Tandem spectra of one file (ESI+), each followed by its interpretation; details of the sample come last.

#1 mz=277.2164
LESS ABUNDANT (10-50%) at m/z 67.0552 [C5H7+]	79.0551 [C6H7+]	81.0707 [C6H9+]	83.0863 [C6H11+]	93.0707 [C7H9+]	95.0863 [C7H11+]	107.0862 [C8H11+]	109.1020 [C8H13+]	117.0704 [C9H9+]	123.1172 [C9H15+]	129.0703 [C10H9+]	133.1019 [C10H13+]	135.1174 [C10H15+]	149.1329 [C11H17+]	171.1171	199.1125	213.1280	217.1231	241.1231	259.2070 [C18H27O+].
ABUNDANT (>50%) at m/z 121.1018 [C9H13+]	277.2181 [precursor].
ID: Ion formula C18H29O2+; adduct and structure open. RT 846 s.

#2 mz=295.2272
LESS ABUNDANT (10-50%) at m/z 67.0552 [C5H7+]	71.0864 [C5H11+]	81.0707 [C6H9+]	93.0706 [C7H9+]	97.0655 [C6H9O+]	97.1018 [C7H13+]	107.0861 [C8H11+]	119.0860 [C9H11+]	125.0965 [C8H13O+]	135.1173 [C10H15+]	137.0965 [C9H13O+]	147.1172 [C11H15+]	151.1122 [C10H15O+]	179.1072 [C11H15O2+]	212.0053.
ABUNDANT (>50%) at m/z 95.0862 [C7H11+]	99.0811 [C6H11O+]	109.1017 [C8H13+]	121.1017 [C9H13+]	123.0809 [C8H11O+]	277.2167 [C18H29O2+]	295.2275 [precursor].
ID: Ion formula C18H31O3+; adduct and structure open. RT 840 s.

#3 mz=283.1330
LOW ABUNDANCE (<10%) at m/z 97.0655 [C6H9O+]	133.0866	151.0758 [C9H11O2+]	221.0970 [C16H13O+]	247.1123 [C18H15O+]	255.1388 [C17H19O2+].
LESS ABUNDANT (10-50%) at m/z 81.0707 [C6H9+]	89.0605	95.0862 [C7H11+]	107.0861 [C8H11+]	109.1018 [C8H13+]	121.1017 [C9H13+]	123.0810 [C8H11O+]	133.1016 [C10H13+]	137.0965 [C9H13O+]	169.0868 [C9H13O3+]	211.0761 [C14H11O2+]	213.0918 [C14H13O2+]	247.1697	283.1331 [precursor].
ABUNDANT (>50%) at m/z 239.1073 [C16H15O2+]	265.1231 [C18H17O2+].
ID: Ion formula C18H19O3+; adduct and structure open. RT 842 s.

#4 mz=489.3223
LESS ABUNDANT (10-50%) at m/z 95.0862 [C7H11+]	111.0810 [C7H11O+]	119.0860 [C9H11+]	121.1017 [C9H13+]	133.1017 [C10H13+]	145.1015 [C11H13+]	147.1172 [C11H15+]	149.1329 [C11H17+]	159.1173 [C12H15+]	193.1593 [C13H21O+]	203.1438 [C14H19O+]	205.1593 [C14H21O+]	233.1541 [C15H21O2+]	381.2797 [C26H37O2+]	389.2849 [C28H37O+]	407.2958 [C28H39O2+].
ABUNDANT (>50%) at m/z 161.1329 [C12H17+]	173.1330 [C13H17+]	175.1486 [C13H19+]	187.1487 [C14H19+]	191.1436 [C13H19O+]	355.2640 [C24H35O2+].
ID: Ion formula probably C29H45O6+. RT 857 s.
Chance of each structure for C29H44O6 [M+H]+: CC1(C)CCC2(C(=O)O)CCC3=C(CCC4C3(C)CCC3C4(C)CC(O)C(O)C3(C)C(=O)O)C2C1, p=11%; none of these, p=89%

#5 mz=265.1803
LESS ABUNDANT (10-50%) at m/z 105.0706 [C8H9+]	119.0860 [C9H11+]	123.0810 [C8H11O+]	131.0858 [C10H11+]	133.1017 [C10H13+]	135.0807 [C9H11O+]	135.1169 [C10H15+]	145.1016 [C11H13+]	147.1173 [C11H15+]	149.0966 [C10H13O+]	159.1172 [C12H15+]	201.1647 [C15H21+]	224.1249	247.1701 [C16H23O2+]	265.1811 [precursor].
ABUNDANT (>50%) at m/z 67.0552 [C5H7+]	81.0707 [C6H9+]	93.0706 [C7H9+]	95.0862 [C7H11+]	107.0861 [C8H11+]	109.1018 [C8H13+]	121.1017 [C9H13+].
ID: Ion formula C16H25O3+; adduct and structure open. RT 856 s.

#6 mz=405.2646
LOW ABUNDANCE (<10%) at m/z 121.1017 [C9H13+]	147.1172 [C11H15+]	241.1597 [C17H21O+].
LESS ABUNDANT (10-50%) at m/z 81.0705 [C6H9+]	95.0863 [C7H11+]	107.0861 [C8H11+]	109.1019 [C8H13+]	123.0809 [C8H11O+]	159.1172 [C12H15+]	173.0966 [C12H13O+]	175.1122 [C12H15O+]	227.1436 [C16H19O+]	293.1907 [C21H25O+]	305.2262 [C23H29+]	311.2008 [C21H27O2+]	323.2377 [C23H31O+]	341.2481 [C23H33O2+]	387.2547 [C24H35O4+]	405.2684 [precursor].
ABUNDANT (>50%) at m/z 333.2222 [C24H29O+]	351.2326 [C24H31O2+]	369.2433 [C24H33O3+].
ID: Ion formula C24H37O5+; adduct and structure open. RT 856 s.

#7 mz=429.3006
LESS ABUNDANT (10-50%) at m/z 113.0967 [C7H13O+]	119.0860 [C9H11+]	133.1017 [C10H13+]	145.1016 [C11H13+]	149.1329 [C11H17+]	175.1487 [C13H19+]	187.1489 [C14H19+]	199.1488 [C15H19+]	213.1642 [C16H21+].
ABUNDANT (>50%) at m/z 81.0707 [C6H9+]	95.0863 [C7H11+]	107.0861 [C8H11+]	109.1018 [C8H13+]	121.1017 [C9H13+]	135.1173 [C10H15+]	147.1173 [C11H15+]	159.1172 [C12H15+]	161.1329 [C12H17+]	173.1330 [C13H17+]	253.1958 [C19H25+]	281.2274 [C21H29+]	411.2907 [C27H39O3+].
ID: Ion formula C27H41O4+; adduct and structure open. RT 841 s.

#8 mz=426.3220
LOW ABUNDANCE (<10%) at m/z 145.1015 [C11H13+]	147.1172 [C11H15+]	159.1172 [C12H15+]	199.1488 [C15H19+]	209.1334	213.1644 [C16H21+]	227.1438 [C16H19O+]	227.1796 [C17H23+]	245.1542	247.1700	319.2430	336.2414	337.2532 [C24H33O+]	353.2482	354.2518	356.2672	371.2588	372.2622	389.2694.
LESS ABUNDANT (10-50%) at m/z 373.2743 [C24H37O3+]	390.2730.
ABUNDANT (>50%) at m/z 355.2635 [C24H35O2+].
ID: [M+NH4]+ of C24H40O5. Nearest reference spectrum cholic acid, CC(CCC(=O)O)C1CCC2C3C(O)CC4CC(O)CCC4(C)C3CC(O)C12C; the fit is partial, so an isomer is as likely. RT 852 s.

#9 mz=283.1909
LESS ABUNDANT (10-50%) at m/z 67.0551 [C5H7+]	69.0708 [C5H9+]	83.0862 [C6H11+]	93.0706 [C7H9+]	97.0654 [C6H9O+]	107.0860 [C8H11+]	111.0810 [C7H11O+]	119.0861 [C9H11+]	123.0809 [C8H11O+]	123.1174 [C9H15+]	133.0866	133.1015 [C10H13+]	135.1171 [C10H15+]	137.0965 [C9H13O+]	139.0757	247.1699 [C16H23O2+].
ABUNDANT (>50%) at m/z 81.0707 [C6H9+]	89.0604	95.0862 [C7H11+]	109.1018 [C8H13+]	121.1016 [C9H13+]	265.1802 [C16H25O3+].
ID: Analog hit: FA 18:2;O3 | [M+H-H2O]+ | delta -28.0313 | -C2H4. That gives C16H27O4+. The link is tentative. RT 855 s.

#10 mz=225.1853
LESS ABUNDANT (10-50%) at m/z 57.0709 [C4H9+]	67.0552 [C5H7+]	69.0707 [C5H9+]	71.0501 [C4H7O+]	83.0864 [C6H11+]	97.1018 [C7H13+]	107.0860 [C8H11+]	119.0861 [C9H11+]	123.1174 [C9H15+]	133.1018	137.0965 [C9H13O+]	147.1170 [C11H15+]	149.1330 [C11H17+]	161.1326 [C12H17+]	179.1438 [C12H19O+]	207.1385	207.1752 [C14H23O+].
ABUNDANT (>50%) at m/z 81.0707 [C6H9+]	95.0862 [C7H11+]	109.1018 [C8H13+]	189.1644 [C14H21+]	197.1907 [C13H25O+].
ID: Ion formula C14H25O2+; adduct and structure open. RT 859 s.

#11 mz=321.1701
LOW ABUNDANCE (<10%) at m/z 93.0706 [C7H9+]	95.0863 [C7H11+]	107.0861 [C8H11+]	121.1017 [C9H13+]	149.0966 [C10H13O+]	151.0759 [C9H11O2+]	165.0915 [C10H13O2+]	179.0709 [C10H11O3+]	219.1021 [C13H15O3+]	221.0814 [C12H13O4+]	267.1386 [C18H19O2+].
LESS ABUNDANT (10-50%) at m/z 97.1019 [C7H13+]	109.1018 [C8H13+]	125.0966 [C8H13O+]	165.0553 [C9H9O3+]	191.0708 [C11H11O3+]	257.1543 [C17H21O2+]	275.1651 [C17H23O3+]	285.1494 [C18H21O3+]	303.1603 [C18H23O4+].
ABUNDANT (>50%) at m/z 167.0707 [C9H11O3+]	205.0865 [C12H13O3+].
ID: Ion formula C18H25O5+; adduct and structure open. RT 854 s.

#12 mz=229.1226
LOW ABUNDANCE (<10%) at m/z 93.0706 [C7H9+]	97.1018 [C7H13+]	133.1017 [C10H13+]	147.1173 [C11H15+]	176.1520.
LESS ABUNDANT (10-50%) at m/z 69.0708 [C5H9+]	81.0707 [C6H9+]	83.0863 [C6H11+]	91.0549 [C7H7+]	95.0862 [C7H11+]	105.0705 [C8H9+]	107.0861 [C8H11+]	109.1018 [C8H13+]	129.0704 [C10H9+]	143.0860 [C11H11+]	157.1017 [C12H13+]	173.0602 [C11H9O2+]	175.1487	187.0760 [C12H11O2+].
ABUNDANT (>50%) at m/z 135.0444 [C8H7O2+]	149.0601 [C9H9O2+]	229.1228 [precursor].
ID: Ion formula C15H17O2+; adduct and structure open. RT 844 s.

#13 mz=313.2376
LESS ABUNDANT (10-50%) at m/z 67.0551 [C5H7+]	71.0864 [C5H11+]	81.0707 [C6H9+]	83.0863 [C6H11+]	93.0706 [C7H9+]	95.0862 [C7H11+]	97.1018 [C7H13+]	107.0861 [C8H11+]	109.1017 [C8H13+]	121.1016 [C9H13+]	125.0965 [C8H13O+]	127.1122 [C8H15O+]	133.1015 [C10H13+]	135.1172 [C10H15+]	151.1121 [C10H15O+]	161.1329 [C12H17+]	163.1121 [C11H15O+]	169.1227 [C10H17O2+].
ABUNDANT (>50%) at m/z 99.0810 [C6H11O+]	141.1276	277.2169 [C18H29O2+]	295.2276 [C18H31O3+].
ID: Level 3: related to FA 18:2;O, with +O (+15.9949 Da). Ion C18H33O4+, neutral C18H32O4. The scaffold is a hypothesis. RT 847 s.

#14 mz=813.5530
LOW ABUNDANCE (<10%) at m/z 159.1172	175.1122	189.1279	195.1383	229.1592	317.2272 [C24H29+]	325.2529	343.2637 [C23H35O2+]	355.2635	390.2726.
LESS ABUNDANT (10-50%) at m/z 335.2375 [C24H31O+]	371.2584 [C24H35O3+].
ABUNDANT (>50%) at m/z 353.2478 [C24H33O2+]	389.2686 [C24H37O4+].
ID: Ion formula C48H77O10+; adduct and structure open. Class: Steroids and steroid derivatives. RT 851 s.

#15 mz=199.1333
LESS ABUNDANT (10-50%) at m/z 57.0708 [C4H9+]	69.0708 [C5H9+]	81.0707 [C6H9+]	83.0863 [C6H11+]	85.0655 [C5H9O+]	93.0705 [C7H9+]	95.0862 [C7H11+]	97.1019 [C7H13+]	107.0861 [C8H11+]	109.1017 [C8H13+]	111.1175 [C8H15+]	121.1017 [C9H13+]	123.0809 [C8H11O+]	125.0601 [C7H9O2+]	135.0808 [C9H11O+]	135.1173 [C10H15+]	145.1015 [C11H13+]	153.1278 [C10H17O+]	163.1122 [C11H15O+]	163.1485.
ABUNDANT (>50%) at m/z 111.0446 [C6H7O2+]	181.1229 [C11H17O2+].
ID: Likely formula C11H18O3 ([M+H]+, ion C11H19O3+). RT 849 s.

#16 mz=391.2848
LOW ABUNDANCE (<10%) at m/z 105.0705 [C8H9+]	109.1017 [C8H13+]	119.0860 [C9H11+]	121.1016 [C9H13+]	149.0237	199.1487 [C15H19+]	245.1542 [C16H21O2+]	247.1698 [C16H23O2+]	261.1856 [C17H25O2+]	319.2429 [C24H31+].
LESS ABUNDANT (10-50%) at m/z 107.0861 [C8H11+]	133.1016 [C10H13+]	145.1015 [C11H13+]	147.1172 [C11H15+]	159.1172 [C12H15+]	161.1328 [C12H17+]	207.1385 [C13H19O2+]	213.1644 [C16H21+]	231.1748 [C16H23O+]	337.2534 [C24H33O+]	373.2747 [C24H37O3+].
ABUNDANT (>50%) at m/z 355.2637 [C24H35O2+].
ID: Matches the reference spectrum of cholic acid. Formula C24H40O5, ion [M+H-H2O]+, structure CC(CCC(=O)O)C1CCC2C3C(O)CC4CC(O)CCC4(C)C3CC(O)C12C. The isomer 1beta,3alpha,7alpha-Trihydroxy-5beta-cholan-24-oic Acid (CC(CCC(=O)O)C1CCC2C3C(O)CC4CC(O)CC(O)C4(C)C3CCC12C) fits about as well. RT 848 s.

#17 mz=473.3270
LESS ABUNDANT (10-50%) at m/z 95.0862 [C7H11+]	109.1017 [C8H13+]	119.0860 [C9H11+]	135.1172 [C10H15+]	145.1016 [C11H13+]	147.1172 [C11H15+]	159.1172 [C12H15+]	161.1329 [C12H17+]	173.1330 [C13H17+]	175.1487 [C13H19+]	185.1331 [C14H17+]	187.1487 [C14H19+]	191.1436 [C13H19O+]	199.1487 [C15H19+]	201.1644 [C15H21+]	217.1592 [C15H21O+]	231.1384	233.1542 [C15H21O2+]	353.2486	409.3127 [C28H41O2+]	427.3224.
ABUNDANT (>50%) at m/z 149.0965 [C10H13O+].
ID: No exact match. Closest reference: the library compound, C=C(C)C1CCC2(C(=O)O)CCC3(C)C(CCC4C5(C)CCC(=O)C(C)(C)C5C(O)CC43C)C12 ([M+H]+ 471.3469), shifted by +1.9793 (+O -CH2). That gives C29H44O5 ([M+H]+). The link is tentative. RT 846 s.

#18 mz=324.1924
LOW ABUNDANCE (<10%) at m/z 85.0657	86.0972	95.0864	97.0655	107.0860	109.1018	111.0810 [C7H11O+]	120.0811	123.0814	133.1017	151.0506 [C7H7N2O2+]	151.0758	165.1028 [C9H13N2O+]	296.2232	306.1806.
LESS ABUNDANT (10-50%) at m/z 211.1084 [C10H15N2O3+].
ABUNDANT (>50%) at m/z 193.0978 [C10H13N2O2+]	278.1872 [C15H24N3O2+]	324.1927 [precursor].
ID: Likely formula C16H25N3O4 ([M+H]+, ion C16H26N3O4+). RT 858 s.

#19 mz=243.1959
LOW ABUNDANCE (<10%) at m/z 71.0864 [C5H11+]	107.0861 [C8H11+]	119.0859 [C9H11+]	121.1016 [C9H13+]	137.0966	147.1172 [C11H15+]	161.1324 [C12H17+]	179.1075.
LESS ABUNDANT (10-50%) at m/z 57.0709 [C4H9+]	67.0552 [C5H7+]	69.0707 [C5H9+]	81.0707 [C6H9+]	83.0863 [C6H11+]	97.1020 [C7H13+]	123.1173 [C9H15+]	165.1030	165.1642 [C12H21+]	183.1749 [C12H23O+]	189.1642 [C14H21+]	227.0403.
ABUNDANT (>50%) at m/z 95.0862 [C7H11+]	109.1017 [C8H13+].
ID: Ion formula C14H27O3+; adduct and structure open. RT 843 s.
Chance of each structure for C14H26O3 [M+H]+: [(Z)-12-hydroxydodec-9-enyl] acetate, CC(=O)OCCCCCCCCC=CCCO, p=15%; none of these, p=85%

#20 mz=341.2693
LOW ABUNDANCE (<10%) at m/z 85.0655 [C5H9O+]	111.0446 [C6H7O2+]	127.0759 [C7H11O2+]	135.1172 [C10H15+]	209.1904 [C14H25O+].
LESS ABUNDANT (10-50%) at m/z 69.0708 [C5H9+]	81.0707 [C6H9+]	83.0863 [C6H11+]	93.0706 [C7H9+]	95.0499 [C6H7O+]	95.0863 [C7H11+]	97.0655 [C6H9O+]	107.0862 [C8H11+]	109.1019 [C8H13+]	111.0810 [C7H11O+]	116.0711	121.1017 [C9H13+]	123.0810 [C8H11O+]	123.1173 [C9H15+]	137.0966 [C9H13O+]	149.1328 [C11H17+].
ABUNDANT (>50%) at m/z 109.0654 [C7H9O+].
ID: Ion formula C20H37O4+; adduct and structure open. RT 857 s.

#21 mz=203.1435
LOW ABUNDANCE (<10%) at m/z 69.0708 [C5H9+]	83.0863 [C6H11+]	107.0864 [C8H11+]	109.1019 [C8H13+]	119.0861 [C9H11+]	121.1019 [C9H13+]	125.0965 [C8H13O+]	145.1013 [C11H13+]	147.1172 [C11H15+]	157.1015 [C12H13+]	159.1174 [C12H15+]	175.1488 [C13H19+].
LESS ABUNDANT (10-50%) at m/z 81.0706 [C6H9+]	93.0707 [C7H9+]	95.0862 [C7H11+]	105.0706 [C8H9+]	133.1017 [C10H13+]	143.0862 [C11H11+]	161.0964 [C11H13O+]	161.1330 [C12H17+]	185.1331 [C14H17+].
ABUNDANT (>50%) at m/z 203.1438 [precursor].
ID: Ion formula C14H19O+; adduct and structure open. RT 849 s.

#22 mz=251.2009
LESS ABUNDANT (10-50%) at m/z 67.0551 [C5H7+]	83.0864 [C6H11+]	93.0706 [C7H9+]	107.0861 [C8H11+]	119.0860 [C9H11+]	123.0813 [C8H11O+]	123.1173 [C9H15+]	133.1017 [C10H13+]	135.1173 [C10H15+]	137.0965 [C9H13O+]	145.1016	149.0602	149.1329 [C11H17+]	187.1485 [C14H19+]	215.1796 [C16H23+]	233.1544	233.1904 [C16H25O+]	251.2007 [precursor].
ABUNDANT (>50%) at m/z 81.0707 [C6H9+]	95.0862 [C7H11+]	109.1017 [C8H13+]	121.1017 [C9H13+].
ID: Ion formula C16H27O2+; adduct and structure open. RT 845 s.

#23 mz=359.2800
LOW ABUNDANCE (<10%) at m/z 83.0863 [C6H11+]	85.0655 [C5H9O+]	97.0654 [C6H9O+]	127.0760 [C7H11O2+]	135.1172 [C10H15+]	137.0966 [C9H13O+]	143.0708 [C7H11O3+]	165.0914 [C10H13O2+]	305.2484 [C20H33O2+].
LESS ABUNDANT (10-50%) at m/z 69.0708 [C5H9+]	81.0706 [C6H9+]	93.0706 [C7H9+]	95.0498 [C6H7O+]	95.0862 [C7H11+]	107.0861 [C8H11+]	109.1017 [C8H13+]	111.0810 [C7H11O+]	121.1017 [C9H13+]	123.1173 [C9H15+]	149.1329 [C11H17+]	209.1905 [C14H25O+].
ABUNDANT (>50%) at m/z 109.0654 [C7H9O+].
ID: Likely formula C20H38O5 ([M+H]+, ion C20H39O5+). RT 858 s.

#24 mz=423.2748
LOW ABUNDANCE (<10%) at m/z 131.0860 [C10H11+].
LESS ABUNDANT (10-50%) at m/z 81.0707 [C6H9+]	93.0706 [C7H9+]	95.0862 [C7H11+]	105.0705 [C8H9+]	107.0862 [C8H11+]	109.1017 [C8H13+]	121.1017 [C9H13+]	133.1015 [C10H13+]	135.1172 [C10H15+]	145.1015 [C11H13+]	147.1172 [C11H15+]	159.1171 [C12H15+]	199.1488 [C15H19+]	235.1697	305.2272	323.2379	333.2220	351.2326 [C24H31O2+]	369.2435 [C24H33O3+].
ABUNDANT (>50%) at m/z 341.2483 [C23H33O2+]	405.2646 [C24H37O5+].
ID: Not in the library, but it fragments like 12-Ketolithocholic acid (CC(CCC(=O)O)C1CCC2C3CCC4CC(O)CCC4(C)C3CC(=O)C12C) offset by +31.9898 = +O2. So [M+H]+ of C24H38O6. The link is tentative. RT 839 s.

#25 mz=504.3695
LESS ABUNDANT (10-50%) at m/z 95.0862 [C7H11+]	109.1017 [C8H13+]	121.1016 [C9H13+]	133.1016 [C10H13+]	149.0964 [C10H13O+]	159.1172 [C12H15+]	161.1328 [C12H17+]	173.1329 [C13H17+]	175.1488 [C13H19+]	199.1488 [C15H19+]	201.1645 [C15H21+]	207.1748 [C14H23O+]	233.1538 [C15H21O2+]	341.2849 [C24H37O+]	433.3120 [C30H41O2+]	451.3237 [C30H43O3+].
ABUNDANT (>50%) at m/z 187.1488 [C14H19+]	217.1592 [C15H21O+]	405.3173 [C29H41O+]	423.3275 [C29H43O2+]	441.3378 [C29H45O3+]	487.3436 [C30H47O5+].
ID: Ion formula C30H50NO5+; adduct and structure open. RT 844 s.

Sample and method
Organism or sample type: Mus musculus
Acquired on: Q-Exactive
Study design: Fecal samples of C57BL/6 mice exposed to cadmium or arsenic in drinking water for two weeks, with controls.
Material: feces
Method: nanoLC Q-Exactive positive DDA
Time: 2 weeks exposure
Strain: C57BL/6
Medium: drinking water
Study: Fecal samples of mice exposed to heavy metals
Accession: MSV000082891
